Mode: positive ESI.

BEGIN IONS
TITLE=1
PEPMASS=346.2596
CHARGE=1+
346.259 999 C18H36NO5+ (precursor)
115.039 543 C5H7O3+
81.070 205 C6H9+
287.185 145 C15H27O5+
137.133 108 C10H17+
269.175 101 C15H25O4+
95.086 62 C7H11+
102.091 20
85.101 17
155.143 16
192.123 12
END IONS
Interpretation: Ion formula probably C18H36NO5+. RT 8.0 min.

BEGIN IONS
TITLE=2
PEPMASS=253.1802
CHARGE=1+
221.154 999 C14H21O2+
159.117 474 C12H15+
111.044 419 C6H7O2+
177.128 340 C12H17O+
173.133 327 C13H17+
119.086 325 C9H11+
133.101 298 C10H13+
193.159 276 C13H21O+
147.117 265 C11H15+
151.076 248 C9H11O2+
199.148 227 C15H19+
221.120 226
105.070 225 C8H9+
253.180 216 C15H25O3+ (precursor)
157.101 207 C12H13+
123.081 206 C8H11O+
161.096 205
95.086 201 C7H11+
217.159 186 C15H21O+
161.133 180 C12H17+
175.148 158 C13H19+
175.112 157 C12H15O+
END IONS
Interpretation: The ion is C15H25O3+. RT 8.0 min.

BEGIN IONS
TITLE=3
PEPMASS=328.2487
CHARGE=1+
143.034 999 C6H7O4+
328.248 665 C18H34NO4+ (precursor)
269.175 659 C15H25O4+
148.097 82 C6H14NO3+
97.101 72 C7H13+
163.148 62 C12H19+
83.086 58 C6H11+
181.159 58 C12H21O+
121.101 48 C9H13+
102.091 41 C5H12NO+
107.086 36
81.070 35
95.086 33
117.018 33
99.044 28
85.029 28
97.065 27
93.070 25
END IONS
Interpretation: The ion is C18H34NO4+. RT 8.1 min.

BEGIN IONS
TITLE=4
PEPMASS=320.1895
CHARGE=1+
143.089 999 C8H15S+
153.128 888 C10H17O+
135.117 686 C10H15+
185.154 324 C11H21O2+
303.162 220 C15H27O4S+
185.100 182 C10H17OS+
107.086 174 C8H11+
97.065 167 C6H9O+
93.070 135 C7H9+
95.086 118 C7H11+
87.026 112 C4H7S+
157.105 111 C9H17S+
81.070 90 C6H9+
320.189 86 C15H30NO4S+ (precursor)
83.086 81 C6H11+
119.016 69 C4H7O2S+
109.101 67 C8H13+
111.117 60 C8H15+
111.081 55 C7H11O+
79.055 48 C6H7+
260.168 39
87.044 30
END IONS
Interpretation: The ion is C15H30NO4S+. RT 8.1 min.

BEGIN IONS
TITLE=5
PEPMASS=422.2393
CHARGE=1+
201.112 999 C10H17O4+
111.044 488 C6H7O2+
245.138 479 C12H21O5+
129.055 149 C6H9O3+
387.202 136 C19H31O8+
187.097 130 C9H15O4+
143.070 128 C7H11O3+
169.086 100 C9H13O3+
115.075 90 C6H11O2+
101.060 65 C5H9O2+
83.049 58 C5H7O+
161.081 53 C7H13O4+
97.065 28
227.128 25
END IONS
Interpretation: C19H36NO9+; most likely C19H32O9 as [M+NH4]+. No structure assigned. RT 8.1 min.

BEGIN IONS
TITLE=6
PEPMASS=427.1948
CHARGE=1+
427.195 999 C19H32NaO9+ (precursor)
227.089 285 C9H16NaO5+
267.120 173 C12H20NaO5+
111.044 129 C6H7O2+
201.112 120 C10H17O4+
183.063 96 C7H12NaO4+
245.138 70 C12H21O5+
129.055 47 C6H9O3+
223.094 37 C10H16NaO4+
143.070 26 C7H11O3+
169.086 25 C9H13O3+
187.097 20 C9H15O4+
115.076 19 C6H11O2+
101.060 19 C5H9O2+
83.049 17 C5H7O+
191.068 15 C9H12NaO3+
161.081 12 C7H13O4+
97.065 9
END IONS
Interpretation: C19H32NaO9+; most likely C19H32O9 as [M+Na]+. No structure assigned. RT 8.1 min.

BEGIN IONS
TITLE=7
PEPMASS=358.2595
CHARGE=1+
358.259 999 C19H36NO5+ (precursor)
132.102 179 C6H14NO2+
178.108 155 C7H16NO4+
299.186 144 C16H27O5+
145.050 98 C6H9O4+
173.045 84 C7H9O5+
83.086 53 C6H11+
309.133 47
97.101 45 C7H13+
102.092 42 C5H12NO+
81.070 41 C6H9+
121.101 41 C9H13+
95.086 40 C7H11+
87.044 38 C4H7O2+
115.039 35 C5H7O3+
107.086 34 C8H11+
93.070 33 C7H9+
101.024 31 C4H5O3+
181.159 30 C12H21O+
281.138 26
263.127 24
203.107 23
END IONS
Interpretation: The ion is C19H36NO5+. RT 8.1 min.

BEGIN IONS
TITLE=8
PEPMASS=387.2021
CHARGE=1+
201.112 999 C10H17O4+
111.044 913 C6H7O2+
129.055 356 C6H9O3+
115.076 213 C6H11O2+
387.202 213 C19H31O8+ (precursor)
169.086 208 C9H13O3+
83.049 194 C5H7O+
143.071 188 C7H11O3+
227.128 123 C12H19O4+
161.081 120 C7H13O4+
97.065 81 C6H9O+
95.086 44 C7H11+
187.097 33
85.029 29
141.091 26
123.081 25
END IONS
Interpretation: Ion formula probably C19H31O8+. RT 8.1 min.

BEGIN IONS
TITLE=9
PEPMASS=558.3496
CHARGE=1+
117.055 999 C5H9O3+
155.107 444 C9H15O2+
143.107 344 C8H15O2+
111.081 161 C7H11O+
83.086 141 C6H11+
161.081 106 C7H13O4+
99.044 104 C5H7O2+
558.352 61 C25H52NO12+ (precursor)
89.060 53 C4H9O2+
133.086 44 C6H13O3+
87.044 39
END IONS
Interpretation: C25H52NO12+; most likely C25H48O12 as [M+NH4]+. No structure assigned. Class: Carboxylic acids and derivatives. RT 8.2 min.

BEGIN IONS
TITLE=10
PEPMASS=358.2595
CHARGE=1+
299.185 999 C16H27O5+
358.259 725 C19H36NO5+ (precursor)
115.039 563 C5H7O3+
187.060 264 C8H11O5+
167.143 168 C11H19O+
308.258 153
83.086 148 C6H11+
97.101 65 C7H13+
82.065 62 C5H8N+
93.070 53 C7H9+
81.070 51 C6H9+
149.133 48 C11H17+
107.086 45 C8H11+
127.039 34
95.086 31
121.101 25
97.065 25
290.248 22
END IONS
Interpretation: The ion is C19H36NO5+. RT 8.2 min.

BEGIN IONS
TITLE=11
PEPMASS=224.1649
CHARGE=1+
224.165 999 C13H22NO2+ (precursor)
206.154 745 C13H20NO+
164.107 231 C10H14NO+
178.123 46 C11H16NO+
152.107 39 C9H14NO+
163.100 32
150.091 27
138.091 20
180.138 17
136.076 16
178.159 15
END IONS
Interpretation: C13H22NO2+; most likely C13H21NO2 as [M+H]+. No structure assigned. RT 8.2 min.

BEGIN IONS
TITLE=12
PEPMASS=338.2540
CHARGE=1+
171.138 999 C10H19O2+
133.086 925 C6H13O3+
143.107 734 C8H15O2+
139.112 601 C9H15O+
89.060 583 C4H9O2+
183.138 578 C11H19O2+
289.201 350 C15H29O5+
83.086 284 C6H11+
111.081 277 C7H11O+
151.097 182 C6H15O4+
117.055 168 C5H9O3+
121.101 145 C9H13+
99.044 140 C5H7O2+
97.101 121 C7H13+
81.070 118 C6H9+
111.117 113 C8H15+
155.107 79 C9H15O2+
93.070 61 C7H9+
95.086 56 C7H11+
157.123 49 C9H17O2+
129.091 43 C7H13O2+
321.169 41
END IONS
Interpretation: C16H36NO6+; most likely C16H32O6 as [M+NH4]+. No structure assigned. RT 8.2 min.

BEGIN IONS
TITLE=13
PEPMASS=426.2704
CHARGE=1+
117.055 999 C5H9O3+
143.107 934 C8H15O2+
83.086 413 C6H11+
111.081 413 C7H11O+
155.107 371 C9H15O2+
161.081 128 C7H13O4+
377.160 123
331.153 108
99.044 108 C5H7O2+
89.060 106 C4H9O2+
133.086 100 C6H13O3+
183.138 91 C11H19O2+
267.142 75
391.172 74
317.138 72
359.148 72
409.185 68
299.127 60
139.112 58 C9H15O+
349.164 56
271.133 53
345.132 52
END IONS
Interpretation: C19H40NO9+; most likely C19H36O9 as [M+NH4]+. No structure assigned. RT 8.3 min.

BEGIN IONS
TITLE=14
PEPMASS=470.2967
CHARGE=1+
117.055 999 C5H9O3+
143.107 202 C8H15O2+
155.107 167 C9H15O2+
161.081 122 C7H13O4+
111.081 108 C7H11O+
83.086 101 C6H11+
421.193 26
470.300 24 C21H44NO10+ (precursor)
89.060 24
99.044 22
403.177 20
END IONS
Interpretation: C21H44NO10+; most likely C21H40O10 as [M+NH4]+. No structure assigned. RT 8.3 min.
Candidates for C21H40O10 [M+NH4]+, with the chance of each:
COC(=O)CCCCCCOCCOCCOCCOCCOCCOCC(=O)OC (in silico) (0.10)
not listed (0.90)

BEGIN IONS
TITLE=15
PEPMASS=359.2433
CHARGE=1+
291.195 999 C18H27O3+
109.065 630 C7H9O+
149.096 235 C10H13O+
273.185 231 C18H25O2+
123.081 217 C8H11O+
305.211 193 C19H29O3+
81.070 157 C6H9+
251.164 133
95.086 122 C7H11+
95.049 119 C6H7O+
93.070 115 C7H9+
121.101 112 C9H13+
159.117 106 C12H15+
139.112 100 C9H15O+
107.086 99 C8H11+
135.081 94 C9H11O+
161.096 93 C11H13O+
219.138 86
165.128 85 C11H17O+
131.086 85 C10H11+
125.096 85 C8H13O+
105.070 83 C8H9+
END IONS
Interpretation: C19H35O6+; most likely C19H34O6 as [M+H]+. No structure assigned. Class: Fatty Acyls. RT 8.6 min.

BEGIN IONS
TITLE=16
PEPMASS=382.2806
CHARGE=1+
89.060 999 C4H9O2+
139.112 584 C9H15O+
171.138 554 C10H19O2+
177.112 500 C8H17O4+
133.086 425 C6H13O3+
183.138 317 C11H19O2+
333.227 316 C17H33O6+
121.101 163 C9H13+
347.185 127
117.055 113 C5H9O3+
365.197 112
333.170 106
81.070 106 C6H9+
93.070 97 C7H9+
287.164 86
315.159 85
95.086 79 C7H11+
88.022 76
333.133 69
365.158 60
97.065 59 C6H9O+
97.101 59 C7H13+
END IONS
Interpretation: C18H40NO7+; most likely C18H36O7 as [M+NH4]+. No structure assigned. RT 8.6 min.

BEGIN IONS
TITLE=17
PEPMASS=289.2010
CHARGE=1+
161.081 999 C7H13O4+
143.070 625 C7H11O3+
111.044 528 C6H7O2+
111.117 469 C8H15+
115.075 391 C6H11O2+
129.055 271 C6H9O3+
129.127 164 C8H17O+
97.065 65 C6H9O+
83.049 65 C5H7O+
101.060 50 C5H9O2+
147.065 46 C6H11O4+
221.154 42 C14H21O2+
239.164 24
99.080 21
END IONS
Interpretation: C15H29O5+; most likely C15H28O5 as [M+H]+. No structure assigned. RT 8.6 min.
Candidates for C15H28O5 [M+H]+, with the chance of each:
O=C(O)CCCCCC(=O)OCCCCCCCCO (in silico) (0.09)
COC(=O)CCCCC(=O)OCCCCCCCCO (in silico) (0.06)
not listed (0.85)

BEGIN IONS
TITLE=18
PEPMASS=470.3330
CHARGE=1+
89.060 999 C4H9O2+
133.086 591 C6H13O3+
139.112 474 C9H15O+
183.138 404 C11H19O2+
171.138 349 C10H19O2+
177.112 329 C8H17O4+
421.279 164 C21H41O8+
121.101 122 C9H13+
117.055 116 C5H9O3+
155.107 101 C9H15O2+
99.044 89 C5H7O2+
81.070 79 C6H9+
93.070 60 C7H9+
283.174 54
157.123 54 C9H17O2+
87.044 52 C4H7O2+
95.086 51 C7H11+
97.101 47 C7H13+
111.117 47 C8H15+
97.065 38
221.138 28
447.347 28
END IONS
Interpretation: C22H48NO9+; most likely C22H44O9 as [M+NH4]+. No structure assigned. RT 8.7 min.

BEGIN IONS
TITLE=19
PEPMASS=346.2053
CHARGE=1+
137.133 999 C10H17+
161.133 857 C12H17+
95.086 777 C7H11+
179.143 774 C12H19O+
81.070 576 C6H9+
119.086 279 C9H11+
169.105 227 C10H17S+
109.101 219 C8H13+
135.117 211 C10H15+
133.101 198 C10H13+
211.170 177 C13H23O2+
105.070 174 C8H9+
93.070 138 C7H9+
346.206 132 C17H32NO4S+ (precursor)
121.101 128 C9H13+
91.054 122 C7H7+
151.148 113 C11H19+
107.086 96 C8H11+
329.179 95 C17H29O4S+
79.055 77 C6H7+
83.086 75 C6H11+
137.097 73 C9H13O+
END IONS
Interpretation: Ion formula probably C17H32NO4S+. RT 8.8 min.

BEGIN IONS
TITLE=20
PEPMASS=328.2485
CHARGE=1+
269.175 999 C15H25O4+
128.144 868 C8H18N+
328.248 202 C18H34NO4+ (precursor)
167.143 190 C11H19O+
157.050 157 C7H9O4+
171.065 142 C8H11O4+
83.086 34
310.259 24
107.086 21
81.070 21
93.070 21
END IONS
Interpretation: The ion is C18H34NO4+. Class: Fatty Acyls. RT 8.8 min.

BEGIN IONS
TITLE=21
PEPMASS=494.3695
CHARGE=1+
494.370 999 C25H52NO8+ (precursor)
120.102 157
362.327 100 C20H44NO4+
318.301 55 C18H40NO3+
102.092 32
87.044 22 C4H7O2+
88.076 22
97.029 17 C5H5O2+
99.044 16 C5H7O2+
132.102 15
75.044 13 C3H7O2+
85.029 10 C4H5O2+
115.076 10 C6H11O2+
101.060 8 C5H9O2+
252.145 7 C10H22NO6+
115.039 7 C5H7O3+
111.044 7 C6H7O2+
135.081 6
81.070 5
141.055 5
END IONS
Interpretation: The ion is best explained as C25H52NO8+. RT 8.9 min.

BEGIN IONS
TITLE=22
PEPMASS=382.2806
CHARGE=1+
89.060 999 C4H9O2+
171.138 998 C10H19O2+
133.086 491 C6H13O3+
155.107 483 C9H15O2+
177.112 422 C8H17O4+
333.228 351 C17H33O6+
183.138 273 C11H19O2+
117.055 263 C5H9O3+
139.112 202 C9H15O+
347.186 182
113.060 177 C6H9O2+
333.169 166
365.197 154
287.164 138
315.159 126
121.101 100 C9H13+
97.101 99 C7H13+
99.044 97 C5H7O2+
273.149 97
111.117 89 C8H15+
107.086 86 C8H11+
269.154 80
END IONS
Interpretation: C18H40NO7+; most likely C18H36O7 as [M+NH4]+. No structure assigned. RT 8.9 min.

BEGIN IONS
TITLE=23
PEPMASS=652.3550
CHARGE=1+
245.139 999 C12H21O5+
187.097 693 C9H15O4+
111.044 535 C6H7O2+
373.186 257 C18H29O8+
169.086 237 C9H13O3+
129.055 220 C6H9O3+
431.228 217 C21H35O9+
227.128 189 C12H19O4+
617.318 163 C30H49O13+
101.060 150 C5H9O2+
559.276 104 C27H43O12+
83.049 80 C5H7O+
147.065 52 C6H11O4+
95.086 27
123.081 25
141.091 24
85.029 22
END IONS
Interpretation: C30H54NO14+; most likely C30H50O14 as [M+NH4]+. No structure assigned. RT 9.0 min.

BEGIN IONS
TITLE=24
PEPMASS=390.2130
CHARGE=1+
373.186 999 C18H29O8+
187.097 980 C9H15O4+
111.044 520 C6H7O2+
129.055 193 C6H9O3+
169.086 179 C9H13O3+
101.060 145 C5H9O2+
227.128 133 C12H19O4+
245.139 83 C12H21O5+
83.049 80 C5H7O+
147.065 40
95.086 26
85.029 21
END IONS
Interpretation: The ion is C18H32NO8+. RT 9.1 min.

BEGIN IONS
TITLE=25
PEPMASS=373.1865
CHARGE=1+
187.097 999 C9H15O4+
111.044 571 C6H7O2+
373.189 366 C18H29O8+ (precursor)
129.055 283 C6H9O3+
101.060 218 C5H9O2+
169.086 174 C9H13O3+
83.049 134 C5H7O+
227.128 114 C12H19O4+
147.066 74 C6H11O4+
245.138 51 C12H21O5+
95.086 42 C7H11+
85.029 33
123.080 33
105.070 24
141.091 24
119.086 21
81.070 20
END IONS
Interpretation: The ion is C18H29O8+. RT 9.1 min.

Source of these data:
Source given for the study: environmental samples
Mass spectrometer: Q Exactive
Extract: solid-phase extraction (PPL)
Setting: coral reef, Moorea
Material: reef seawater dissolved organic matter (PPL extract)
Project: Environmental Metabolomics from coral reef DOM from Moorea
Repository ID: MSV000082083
